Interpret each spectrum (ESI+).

{"title": "S1", "parent_mz": 347.1611, "precursor_charge": "1+", "mz": [213.103,214.110,215.125,241.097,242.105,255.113,283.108,287.139,315.105,315.134,329.150,347.162], "intensity": [1,2,1,13,5,3,4,4,2,100,1,46], "ion": ["","","","C14H13N2O2+","","","C16H15N2O3+","","","C17H19N2O4+","","C18H23N2O5+ precursor"]}
Composition C18H23N2O5+; not identified further. Elutes at 192 s.

{"title": "S2", "parent_mz": 312.1450, "precursor_charge": "1+", "mz": [74.024,165.091,175.075,207.101,224.129,234.112,238.107,262.107,266.139,280.118,294.098,294.134,295.122,312.145], "intensity": [10,7,16,17,8,10,7,13,26,21,8,15,8,100], "ion": ["C2H4NO2+","C10H13O2+","C11H11O2+","C12H15O3+","C12H18NO3+","C13H16NO3+","C12H16NO4+","C14H16NO4+","C14H20NO4+","C14H18NO5+","","C15H20NO5+","","C15H22NO6+ precursor"]}
Likely formula C15H21NO6 ([M+H]+, ion C15H22NO6+). Elutes at 193 s.
Possible structures for C15H21NO6 [M+H]+ (probability): Domoic acid, CC(=CC=CC(C)C(=O)O)C1CNC(C(=O)O)C1CC(=O)O, p=0.21; none of these, p=0.79

{"title": "S3", "parent_mz": 321.1454, "precursor_charge": "1+", "mz": [59.061,202.938,245.129,261.123,271.109,275.138,277.155,286.106,289.118,303.096,303.134,303.171,304.118,321.146], "intensity": [12,3,3,7,3,4,3,3,17,3,29,3,4,100], "ion": ["C2H7N2+","","C14H17N2O2+","C14H17N2O3+","C15H15N2O3+","C15H19N2O3+","C15H21N2O3+","","C15H17N2O4+","","C16H19N2O4+","","C16H18NO5+","C16H21N2O5+ precursor"]}
Best ion formula, uncertain: C16H21N2O5+. Elutes at 193 s.
Possible structures for C16H22N2O6 [M+H-H2O]+ (probability): Pyriferine b, C=C1CCC(OC)C(=O)C1=C(O)C1(C)NC(=O)CCC(N)C(=O)O1, p=0.19; none of these, p=0.81

{"title": "S4", "parent_mz": 309.1454, "precursor_charge": "1+", "mz": [84.045,120.081,144.065,166.086,249.124,263.140,264.123,267.134,277.119,291.098,291.135,291.171,292.117,309.146], "intensity": [9,32,6,20,9,7,6,8,29,7,22,6,14,100], "ion": ["C4H6NO+","C8H10N+","C6H10NO3+","C9H12NO2+","C13H17N2O3+","C14H19N2O3+","C14H18NO4+","C13H19N2O4+","C14H17N2O4+","","C15H19N2O4+","","","C15H21N2O5+ precursor"]}
Likely formula C15H20N2O5 ([M+H]+, ion C15H21N2O5+). Class: Carboxylic acids and derivatives. Elutes at 194 s.

{"title": "S5", "parent_mz": 371.2281, "precursor_charge": "1+", "mz": [73.065,87.044,89.060,107.071,130.086,131.070,133.086,177.112,283.176,327.203,336.116,353.131,354.126,371.233], "intensity": [1,4,100,5,2,2,54,14,1,2,1,1,2,7], "ion": ["","C4H7O2+","C4H9O2+","C4H11O3+","","","C6H13O3+","C8H17O4+","","","","","",""]}
Composition C16H35O9+; not identified further. Class: Organooxygen compounds. Elutes at 194 s.

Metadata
Listed for the study as a whole: environmental samples, Synechococcus
Acquired on: Q Exactive
Study design: An interlaboratory ring trial of non-targeted LC-MS/MS for dissolved organic matter. Seawater DOM extract was mixed with different proportions of Synechococcus algal extract and compared with an algae-only sample and a process blank with standards.
This injection: material: marine DOM extract with 15 ug/mL algae extract added; method: positive mode, Q Exactive, MS2 DDA
Study: DOM LCMS Interlab Ring Trial - Lab 2
